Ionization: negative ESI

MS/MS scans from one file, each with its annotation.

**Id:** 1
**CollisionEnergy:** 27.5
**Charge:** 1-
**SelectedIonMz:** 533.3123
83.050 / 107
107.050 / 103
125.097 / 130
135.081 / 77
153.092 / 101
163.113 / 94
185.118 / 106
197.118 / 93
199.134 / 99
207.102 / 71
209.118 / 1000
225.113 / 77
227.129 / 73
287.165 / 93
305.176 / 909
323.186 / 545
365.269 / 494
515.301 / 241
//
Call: Likely formula C30H46O8 ([M-H]-, ion C30H45O8-).
Fragment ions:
  83.050: C5H7O-
  107.050: C7H7O-
  125.097: C8H13O-
  135.081: C9H11O-
  153.092: C9H13O2-
  163.113: C11H15O-
  185.118: C10H17O3-
  197.118: C11H17O3-
  199.134: C11H19O3-
  207.102: C12H15O3-
  209.118: C12H17O3-
  225.113: C12H17O4-
  227.129: C12H19O4-
  305.176: C18H25O4-
  323.186: C18H27O5-
  365.269: C22H37O4-
  515.301: C30H43O7-

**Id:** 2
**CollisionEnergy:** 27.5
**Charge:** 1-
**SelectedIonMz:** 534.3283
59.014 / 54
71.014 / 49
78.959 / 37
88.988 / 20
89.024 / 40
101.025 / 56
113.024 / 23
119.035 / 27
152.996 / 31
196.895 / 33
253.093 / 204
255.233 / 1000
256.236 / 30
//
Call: Ion formula C26H48NO10-; adduct and structure open.
Fragment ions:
  59.014: C2H3O2-
  71.014: C3H3O2-
  89.024: C3H5O3-
  101.025: C4H5O3-
  253.093: C9H17O8-
  255.233: C16H31O2-

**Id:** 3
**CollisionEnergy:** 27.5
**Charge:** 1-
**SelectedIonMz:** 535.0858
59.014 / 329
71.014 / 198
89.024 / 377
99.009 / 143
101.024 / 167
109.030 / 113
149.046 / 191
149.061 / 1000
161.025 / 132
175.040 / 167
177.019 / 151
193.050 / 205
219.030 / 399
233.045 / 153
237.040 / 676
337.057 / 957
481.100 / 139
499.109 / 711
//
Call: Likely formula C21H24O14 ([M+Cl]-, ion C21H24ClO14-).
Fragment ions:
  59.014: C2H3O2-
  71.014: C3H3O2-
  89.024: C3H5O3-
  99.009: C4H3O3-
  101.024: C4H5O3-
  109.030: C6H5O2-
  149.046: C5H9O5-
  149.061: C9H9O2-
  161.025: C9H5O3-
  175.040: C10H7O3-
  177.019: C9H5O4-
  193.050: C10H9O4-
  219.030: C11H7O5-
  233.045: C12H9O5-
  237.040: C11H9O6-
  337.057: C15H13O9-
  481.100: C21H21O13-
  499.109: C21H23O14-

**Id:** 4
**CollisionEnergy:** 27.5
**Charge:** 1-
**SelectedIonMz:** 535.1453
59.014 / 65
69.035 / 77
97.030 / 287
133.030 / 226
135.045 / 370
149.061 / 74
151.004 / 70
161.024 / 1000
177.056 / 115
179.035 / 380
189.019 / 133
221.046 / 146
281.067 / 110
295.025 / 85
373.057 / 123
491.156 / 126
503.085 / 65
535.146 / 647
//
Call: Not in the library, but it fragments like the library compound (C=C1C(O)CC2C(C(=O)O)=COC(OC3OC(COC(=O)C=Cc4ccc(O)cc4)C(O)C(O)C3O)C12) offset by +15.9949 = +O. Formula C25H28O13, [M-H]-. The link is tentative.
Fragment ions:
  59.014: C2H3O2-
  69.035: C4H5O-
  97.030: C5H5O2-
  133.030: C8H5O2-
  135.045: C8H7O2-
  149.061: C9H9O2-
  161.024: C9H5O3-
  177.056: C10H9O3-
  179.035: C9H7O4-
  221.046: C11H9O5-
  281.067: C13H13O7-
  491.156: C24H27O11-
  535.146: precursor

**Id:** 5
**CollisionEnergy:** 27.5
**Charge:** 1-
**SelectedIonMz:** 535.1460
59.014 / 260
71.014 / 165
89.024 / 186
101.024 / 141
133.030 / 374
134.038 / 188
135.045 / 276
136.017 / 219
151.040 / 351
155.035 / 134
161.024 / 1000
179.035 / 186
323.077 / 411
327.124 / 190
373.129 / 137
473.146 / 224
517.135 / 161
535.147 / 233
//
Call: Likely formula C25H28O13 ([M-H]-, ion C25H27O13-).
Fragment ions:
  59.014: C2H3O2-
  71.014: C3H3O2-
  89.024: C3H5O3-
  101.024: C4H5O3-
  133.030: C8H5O2-
  134.038: C8H6O2-•
  135.045: C8H7O2-
  136.017: C7H4O3-•
  151.040: C8H7O3-
  155.035: C7H7O4-
  161.024: C9H5O3-
  179.035: C9H7O4-
  323.077: C15H15O8-
  327.124: C19H19O5-
  473.146: C24H25O10-
  517.135: C25H25O12-
  535.147: precursor

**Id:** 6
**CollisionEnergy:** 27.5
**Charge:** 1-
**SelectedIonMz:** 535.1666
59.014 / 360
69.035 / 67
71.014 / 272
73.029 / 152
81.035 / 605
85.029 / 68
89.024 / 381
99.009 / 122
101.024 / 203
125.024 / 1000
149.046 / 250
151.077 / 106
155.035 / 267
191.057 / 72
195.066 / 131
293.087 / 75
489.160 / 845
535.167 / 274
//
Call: Neutral formula C21H30O13 ([M+HCOO]-); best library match 6'-O-beta-D-Apiofuranosylsweroside, SMILES C=CC1C(OC2OC(COC3OCC(O)(CO)C3O)C(O)C(O)C2O)OC=C2C(=O)OCCC21. Regioisomers cannot be ruled out by MS2. Compound class: Organic oxygen compounds > Organooxygen compounds.
Fragment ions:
  59.014: C2H3O2-
  69.035: C4H5O-
  71.014: C3H3O2-
  73.029: C3H5O2-
  81.035: C5H5O-
  89.024: C3H5O3-
  99.009: C4H3O3-
  101.024: C4H5O3-
  125.024: C6H5O3-
  149.046: C5H9O5-
  151.077: C9H11O2-
  195.066: C10H11O4-
  535.167: precursor

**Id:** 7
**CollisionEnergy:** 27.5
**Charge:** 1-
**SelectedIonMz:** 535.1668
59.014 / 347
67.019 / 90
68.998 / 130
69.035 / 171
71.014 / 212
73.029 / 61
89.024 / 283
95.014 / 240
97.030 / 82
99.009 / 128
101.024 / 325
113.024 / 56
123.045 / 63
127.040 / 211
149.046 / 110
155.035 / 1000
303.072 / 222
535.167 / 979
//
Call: Level 4: C22H31O15-.
Fragment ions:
  59.014: C2H3O2-
  67.019: C4H3O-
  68.998: C3HO2-
  69.035: C4H5O-
  71.014: C3H3O2-
  73.029: C3H5O2-
  89.024: C3H5O3-
  95.014: C5H3O2-
  97.030: C5H5O2-
  99.009: C4H3O3-
  101.024: C4H5O3-
  113.024: C5H5O3-
  123.045: C7H7O2-
  127.040: C6H7O3-
  149.046: C5H9O5-
  155.035: C7H7O4-
  303.072: C12H15O9-
  535.167: precursor

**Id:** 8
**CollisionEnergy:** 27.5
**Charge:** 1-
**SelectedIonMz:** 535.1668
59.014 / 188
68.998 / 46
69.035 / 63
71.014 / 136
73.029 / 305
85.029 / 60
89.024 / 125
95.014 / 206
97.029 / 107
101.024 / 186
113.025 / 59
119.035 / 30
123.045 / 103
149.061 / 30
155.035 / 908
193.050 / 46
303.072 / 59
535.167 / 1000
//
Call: The ion is best explained as C22H31O15-.
Fragment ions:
  59.014: C2H3O2-
  68.998: C3HO2-
  69.035: C4H5O-
  71.014: C3H3O2-
  73.029: C3H5O2-
  85.029: C4H5O2-
  89.024: C3H5O3-
  95.014: C5H3O2-
  97.029: C5H5O2-
  101.024: C4H5O3-
  113.025: C5H5O3-
  123.045: C7H7O2-
  155.035: C7H7O4-
  193.050: C10H9O4-
  303.072: C12H15O9-
  535.167: precursor

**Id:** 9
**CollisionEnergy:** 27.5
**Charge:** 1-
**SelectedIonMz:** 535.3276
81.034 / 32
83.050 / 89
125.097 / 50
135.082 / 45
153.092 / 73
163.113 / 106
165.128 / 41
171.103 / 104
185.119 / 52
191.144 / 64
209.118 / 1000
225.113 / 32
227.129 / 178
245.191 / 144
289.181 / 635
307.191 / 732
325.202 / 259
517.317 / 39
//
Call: Ion formula C30H47O8-; adduct and structure open.
Fragment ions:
  83.050: C5H7O-
  125.097: C8H13O-
  135.082: C9H11O-
  153.092: C9H13O2-
  163.113: C11H15O-
  165.128: C11H17O-
  171.103: C9H15O3-
  185.119: C10H17O3-
  191.144: C13H19O-
  209.118: C12H17O3-
  227.129: C12H19O4-
  245.191: C17H25O-
  289.181: C18H25O3-
  307.191: C18H27O4-
  325.202: C18H29O5-

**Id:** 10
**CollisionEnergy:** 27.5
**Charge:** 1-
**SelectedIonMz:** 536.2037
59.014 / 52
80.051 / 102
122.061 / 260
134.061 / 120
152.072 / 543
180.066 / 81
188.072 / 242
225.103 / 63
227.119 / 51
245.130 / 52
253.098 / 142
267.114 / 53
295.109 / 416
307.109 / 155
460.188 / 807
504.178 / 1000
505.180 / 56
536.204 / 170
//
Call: Likely formula C28H31N3O8 ([M-H]-, ion C28H30N3O8-).
Fragment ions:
  59.014: C2H3O2-
  80.051: C5H6N-
  122.061: C7H8NO-
  134.061: C8H8NO-
  152.072: C8H10NO2-
  180.066: C9H10NO3-
  188.072: C11H10NO2-
  225.103: C14H13N2O-
  227.119: C14H15N2O-
  245.130: C14H17N2O2-
  253.098: C15H13N2O2-
  267.114: C16H15N2O2-
  295.109: C17H15N2O3-
  307.109: C18H15N2O3-
  460.188: C26H26N3O5-
  504.178: C27H26N3O7-
  536.204: precursor

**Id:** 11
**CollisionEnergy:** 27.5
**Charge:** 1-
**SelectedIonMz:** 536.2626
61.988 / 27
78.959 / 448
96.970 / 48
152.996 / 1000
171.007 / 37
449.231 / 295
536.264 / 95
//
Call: Likely formula C24H44NO10P ([M-H]-, ion C24H43NO10P-). Class: Glycerophospholipids.
Fragment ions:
  78.959: O3P-
  96.970: H2O4P-
  152.996: C3H6O5P-
  449.231: C21H38O8P-
  536.264: precursor

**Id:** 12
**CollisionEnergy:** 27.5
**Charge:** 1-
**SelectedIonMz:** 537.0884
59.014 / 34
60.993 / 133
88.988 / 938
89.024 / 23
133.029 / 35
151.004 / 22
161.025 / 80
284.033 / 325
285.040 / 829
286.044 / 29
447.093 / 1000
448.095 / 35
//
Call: Ion formula probably C23H21O15-.
Fragment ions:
  60.993: CHO3-
  88.988: C2HO4-
  161.025: C9H5O3-
  284.033: C15H8O6-•
  285.040: C15H9O6-
  447.093: C21H19O11-

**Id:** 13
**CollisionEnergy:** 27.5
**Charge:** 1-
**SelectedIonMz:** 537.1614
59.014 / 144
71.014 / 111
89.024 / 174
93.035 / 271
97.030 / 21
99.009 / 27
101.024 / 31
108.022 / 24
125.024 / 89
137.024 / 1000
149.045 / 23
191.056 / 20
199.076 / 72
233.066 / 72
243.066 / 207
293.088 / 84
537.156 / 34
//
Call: Likely formula C25H30O13 ([M-H]-, ion C25H29O13-).
Fragment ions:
  59.014: C2H3O2-
  71.014: C3H3O2-
  89.024: C3H5O3-
  93.035: C6H5O-
  125.024: C6H5O3-
  137.024: C7H5O3-
  199.076: C13H11O2-
  233.066: C9H13O7-
  243.066: C14H11O4-
  293.088: C11H17O9-
  537.156: precursor

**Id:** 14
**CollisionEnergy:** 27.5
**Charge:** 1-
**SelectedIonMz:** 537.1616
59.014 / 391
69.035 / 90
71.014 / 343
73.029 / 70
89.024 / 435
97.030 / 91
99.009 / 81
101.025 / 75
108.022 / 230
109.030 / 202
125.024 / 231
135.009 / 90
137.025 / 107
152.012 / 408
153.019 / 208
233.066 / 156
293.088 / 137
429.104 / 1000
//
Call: Likely formula C25H30O13 ([M-H]-, ion C25H29O13-).
Fragment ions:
  59.014: C2H3O2-
  69.035: C4H5O-
  71.014: C3H3O2-
  73.029: C3H5O2-
  89.024: C3H5O3-
  97.030: C5H5O2-
  99.009: C4H3O3-
  101.025: C4H5O3-
  108.022: C6H4O2-•
  109.030: C6H5O2-
  125.024: C6H5O3-
  137.025: C7H5O3-
  152.012: C7H4O4-•
  153.019: C7H5O4-
  233.066: C9H13O7-
  293.088: C11H17O9-
  429.104: C18H21O12-

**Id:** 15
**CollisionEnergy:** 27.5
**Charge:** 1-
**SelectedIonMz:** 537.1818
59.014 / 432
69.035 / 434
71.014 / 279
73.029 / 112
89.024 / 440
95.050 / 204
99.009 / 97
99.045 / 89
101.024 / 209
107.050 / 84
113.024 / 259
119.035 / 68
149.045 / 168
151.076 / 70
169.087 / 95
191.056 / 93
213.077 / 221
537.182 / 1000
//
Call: Likely formula C22H34O15 ([M-H]-, ion C22H33O15-). Class: Prenol lipids.
Fragment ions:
  59.014: C2H3O2-
  69.035: C4H5O-
  71.014: C3H3O2-
  73.029: C3H5O2-
  89.024: C3H5O3-
  95.050: C6H7O-
  99.009: C4H3O3-
  99.045: C5H7O2-
  101.024: C4H5O3-
  107.050: C7H7O-
  113.024: C5H5O3-
  119.035: C4H7O4-
  149.045: C5H9O5-
  151.076: C9H11O2-
  169.087: C9H13O3-
  191.056: C7H11O6-
  213.077: C10H13O5-
  537.182: precursor

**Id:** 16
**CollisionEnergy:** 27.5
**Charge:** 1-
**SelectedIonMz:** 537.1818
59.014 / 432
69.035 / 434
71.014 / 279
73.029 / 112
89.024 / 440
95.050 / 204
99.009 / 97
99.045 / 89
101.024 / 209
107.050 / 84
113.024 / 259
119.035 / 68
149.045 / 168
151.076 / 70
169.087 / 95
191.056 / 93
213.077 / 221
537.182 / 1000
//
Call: Likely formula C22H34O15 ([M-H]-, ion C22H33O15-). Class: Prenol lipids.
Fragment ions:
  59.014: C2H3O2-
  69.035: C4H5O-
  71.014: C3H3O2-
  73.029: C3H5O2-
  89.024: C3H5O3-
  95.050: C6H7O-
  99.009: C4H3O3-
  99.045: C5H7O2-
  101.024: C4H5O3-
  107.050: C7H7O-
  113.024: C5H5O3-
  119.035: C4H7O4-
  149.045: C5H9O5-
  151.076: C9H11O2-
  169.087: C9H13O3-
  191.056: C7H11O6-
  213.077: C10H13O5-
  537.182: precursor

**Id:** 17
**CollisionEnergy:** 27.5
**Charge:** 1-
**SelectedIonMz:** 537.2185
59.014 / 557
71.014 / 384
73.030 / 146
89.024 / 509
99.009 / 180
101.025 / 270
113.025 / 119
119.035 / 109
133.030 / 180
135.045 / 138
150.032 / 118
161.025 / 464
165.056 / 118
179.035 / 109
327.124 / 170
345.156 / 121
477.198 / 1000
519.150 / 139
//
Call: Ion formula C23H37O14-; adduct and structure open.
Fragment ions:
  59.014: C2H3O2-
  71.014: C3H3O2-
  73.030: C3H5O2-
  89.024: C3H5O3-
  99.009: C4H3O3-
  101.025: C4H5O3-
  113.025: C5H5O3-
  119.035: C4H7O4-
  133.030: C8H5O2-
  135.045: C8H7O2-
  150.032: C8H6O3-•
  161.025: C9H5O3-
  165.056: C9H9O3-
  179.035: C9H7O4-
  345.156: C16H25O8-
  477.198: C21H33O12-

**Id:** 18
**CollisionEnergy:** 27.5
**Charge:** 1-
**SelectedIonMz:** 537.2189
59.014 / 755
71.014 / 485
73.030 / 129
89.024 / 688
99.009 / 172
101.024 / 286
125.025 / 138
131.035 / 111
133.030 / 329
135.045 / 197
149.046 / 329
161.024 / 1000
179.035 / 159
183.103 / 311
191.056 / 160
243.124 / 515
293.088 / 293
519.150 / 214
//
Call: Ion formula C23H37O14-; adduct and structure open.
Fragment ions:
  59.014: C2H3O2-
  71.014: C3H3O2-
  73.030: C3H5O2-
  89.024: C3H5O3-
  99.009: C4H3O3-
  101.024: C4H5O3-
  125.025: C6H5O3-
  131.035: C5H7O4-
  133.030: C8H5O2-
  135.045: C8H7O2-
  149.046: C5H9O5-
  161.024: C9H5O3-
  179.035: C9H7O4-
  183.103: C10H15O3-
  191.056: C7H11O6-
  243.124: C12H19O5-
  293.088: C11H17O9-

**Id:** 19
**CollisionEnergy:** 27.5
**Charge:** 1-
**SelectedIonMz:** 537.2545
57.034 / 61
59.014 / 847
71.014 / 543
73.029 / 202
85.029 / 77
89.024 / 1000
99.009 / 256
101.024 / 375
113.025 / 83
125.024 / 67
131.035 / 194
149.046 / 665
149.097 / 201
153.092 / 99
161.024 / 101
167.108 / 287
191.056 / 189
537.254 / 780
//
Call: Likely formula C24H42O13 ([M-H]-, ion C24H41O13-).
Fragment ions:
  57.034: C3H5O-
  59.014: C2H3O2-
  71.014: C3H3O2-
  73.029: C3H5O2-
  85.029: C4H5O2-
  89.024: C3H5O3-
  99.009: C4H3O3-
  101.024: C4H5O3-
  113.025: C5H5O3-
  125.024: C6H5O3-
  131.035: C5H7O4-
  149.046: C5H9O5-
  149.097: C10H13O-
  153.092: C9H13O2-
  161.024: C9H5O3-
  167.108: C10H15O2-
  191.056: C7H11O6-
  537.254: precursor

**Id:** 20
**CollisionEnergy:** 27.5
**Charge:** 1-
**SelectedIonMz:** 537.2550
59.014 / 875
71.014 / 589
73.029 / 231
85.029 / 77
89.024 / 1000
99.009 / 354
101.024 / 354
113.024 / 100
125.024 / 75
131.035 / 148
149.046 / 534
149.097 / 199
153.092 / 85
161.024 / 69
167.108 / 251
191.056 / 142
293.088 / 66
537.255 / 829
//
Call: Ion formula C24H41O13-; adduct and structure open.
Fragment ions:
  59.014: C2H3O2-
  71.014: C3H3O2-
  73.029: C3H5O2-
  85.029: C4H5O2-
  89.024: C3H5O3-
  99.009: C4H3O3-
  101.024: C4H5O3-
  113.024: C5H5O3-
  125.024: C6H5O3-
  131.035: C5H7O4-
  149.046: C5H9O5-
  149.097: C10H13O-
  153.092: C9H13O2-
  161.024: C9H5O3-
  167.108: C10H15O2-
  191.056: C7H11O6-
  293.088: C11H17O9-
  537.255: precursor

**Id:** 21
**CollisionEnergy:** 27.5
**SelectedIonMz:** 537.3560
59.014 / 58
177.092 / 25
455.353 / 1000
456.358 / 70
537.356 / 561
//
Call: No confident match or formula.

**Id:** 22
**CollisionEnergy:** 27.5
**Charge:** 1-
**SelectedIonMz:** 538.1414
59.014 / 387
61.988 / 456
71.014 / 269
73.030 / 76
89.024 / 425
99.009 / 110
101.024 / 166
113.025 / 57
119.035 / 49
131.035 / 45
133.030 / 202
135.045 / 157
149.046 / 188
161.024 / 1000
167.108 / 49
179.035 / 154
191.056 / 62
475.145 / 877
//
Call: Precursor ion composition C20H28NO16-; no structure assigned.
Fragment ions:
  59.014: C2H3O2-
  71.014: C3H3O2-
  73.030: C3H5O2-
  89.024: C3H5O3-
  99.009: C4H3O3-
  101.024: C4H5O3-
  113.025: C5H5O3-
  119.035: C4H7O4-
  131.035: C5H7O4-
  133.030: C8H5O2-
  135.045: C8H7O2-
  149.046: C5H9O5-
  161.024: C9H5O3-
  167.108: C10H15O2-
  179.035: C9H7O4-
  191.056: C7H11O6-

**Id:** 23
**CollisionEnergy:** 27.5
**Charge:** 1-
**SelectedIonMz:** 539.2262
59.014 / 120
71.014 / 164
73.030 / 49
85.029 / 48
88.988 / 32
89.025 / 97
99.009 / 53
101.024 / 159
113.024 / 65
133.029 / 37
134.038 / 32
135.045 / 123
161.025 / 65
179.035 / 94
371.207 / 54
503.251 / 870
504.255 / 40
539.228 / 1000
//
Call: Likely formula C24H40O11 ([M+Cl]-, ion C24H40ClO11-).
Fragment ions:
  59.014: C2H3O2-
  71.014: C3H3O2-
  73.030: C3H5O2-
  85.029: C4H5O2-
  89.025: C3H5O3-
  99.009: C4H3O3-
  101.024: C4H5O3-
  113.024: C5H5O3-
  133.029: C8H5O2-
  135.045: C8H7O2-
  161.025: C9H5O3-
  179.035: C9H7O4-
  503.251: C24H39O11-
  539.228: precursor

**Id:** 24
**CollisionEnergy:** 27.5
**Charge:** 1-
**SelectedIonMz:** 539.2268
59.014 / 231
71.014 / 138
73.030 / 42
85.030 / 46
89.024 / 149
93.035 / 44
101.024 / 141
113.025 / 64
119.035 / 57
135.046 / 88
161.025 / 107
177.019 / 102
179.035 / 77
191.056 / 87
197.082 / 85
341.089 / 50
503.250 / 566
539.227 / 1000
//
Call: Likely formula C24H40O11 ([M+Cl]-, ion C24H40ClO11-).
Fragment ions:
  59.014: C2H3O2-
  71.014: C3H3O2-
  73.030: C3H5O2-
  85.030: C4H5O2-
  89.024: C3H5O3-
  93.035: C6H5O-
  101.024: C4H5O3-
  113.025: C5H5O3-
  119.035: C4H7O4-
  135.046: C8H7O2-
  161.025: C9H5O3-
  177.019: C9H5O4-
  179.035: C9H7O4-
  191.056: C7H11O6-
  197.082: C10H13O4-
  503.250: C24H39O11-
  539.227: precursor

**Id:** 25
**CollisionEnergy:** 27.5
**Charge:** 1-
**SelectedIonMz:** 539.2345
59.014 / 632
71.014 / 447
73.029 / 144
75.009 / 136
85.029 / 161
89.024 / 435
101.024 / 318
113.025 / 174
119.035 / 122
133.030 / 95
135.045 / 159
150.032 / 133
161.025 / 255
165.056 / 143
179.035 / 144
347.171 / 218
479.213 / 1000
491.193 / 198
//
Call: Ion formula C23H39O14-; adduct and structure open.
Fragment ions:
  59.014: C2H3O2-
  71.014: C3H3O2-
  73.029: C3H5O2-
  75.009: C2H3O3-
  85.029: C4H5O2-
  89.024: C3H5O3-
  101.024: C4H5O3-
  113.025: C5H5O3-
  119.035: C4H7O4-
  133.030: C8H5O2-
  135.045: C8H7O2-
  150.032: C8H6O3-•
  161.025: C9H5O3-
  165.056: C9H9O3-
  179.035: C9H7O4-
  347.171: C16H27O8-
  479.213: C21H35O12-

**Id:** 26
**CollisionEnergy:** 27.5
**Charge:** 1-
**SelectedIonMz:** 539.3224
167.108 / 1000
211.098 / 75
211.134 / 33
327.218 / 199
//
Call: Ion formula probably C29H47O9-.
Fragment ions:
  167.108: C10H15O2-
  211.098: C11H15O4-
  327.218: C18H31O5-

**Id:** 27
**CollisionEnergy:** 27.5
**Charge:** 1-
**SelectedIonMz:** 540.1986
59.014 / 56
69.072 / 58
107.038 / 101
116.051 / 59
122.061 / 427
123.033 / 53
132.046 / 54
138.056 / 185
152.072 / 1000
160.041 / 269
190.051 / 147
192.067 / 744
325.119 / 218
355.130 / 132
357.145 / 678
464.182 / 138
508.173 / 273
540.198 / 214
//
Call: Likely formula C27H31N3O9 ([M-H]-, ion C27H30N3O9-).
Fragment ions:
  59.014: C2H3O2-
  69.072: C5H9-
  107.038: C6H5NO-•
  116.051: C8H6N-
  122.061: C7H8NO-
  132.046: C8H6NO-
  138.056: C7H8NO2-
  152.072: C8H10NO2-
  160.041: C9H6NO2-
  190.051: C10H8NO3-
  192.067: C10H10NO3-
  325.119: C18H17N2O4-
  355.130: C19H19N2O5-
  357.145: C19H21N2O5-
  508.173: C26H26N3O8-
  540.198: precursor

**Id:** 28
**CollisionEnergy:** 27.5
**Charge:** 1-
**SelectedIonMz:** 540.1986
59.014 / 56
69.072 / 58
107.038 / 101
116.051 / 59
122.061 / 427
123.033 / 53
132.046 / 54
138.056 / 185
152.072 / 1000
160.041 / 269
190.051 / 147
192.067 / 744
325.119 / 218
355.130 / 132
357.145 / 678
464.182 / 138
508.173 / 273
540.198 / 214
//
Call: Likely formula C27H31N3O9 ([M-H]-, ion C27H30N3O9-).
Fragment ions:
  59.014: C2H3O2-
  69.072: C5H9-
  107.038: C6H5NO-•
  116.051: C8H6N-
  122.061: C7H8NO-
  132.046: C8H6NO-
  138.056: C7H8NO2-
  152.072: C8H10NO2-
  160.041: C9H6NO2-
  190.051: C10H8NO3-
  192.067: C10H10NO3-
  325.119: C18H17N2O4-
  355.130: C19H19N2O5-
  357.145: C19H21N2O5-
  508.173: C26H26N3O8-
  540.198: precursor

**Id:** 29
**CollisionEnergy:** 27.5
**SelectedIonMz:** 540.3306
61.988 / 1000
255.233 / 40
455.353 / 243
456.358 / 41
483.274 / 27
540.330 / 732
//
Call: Unknown.
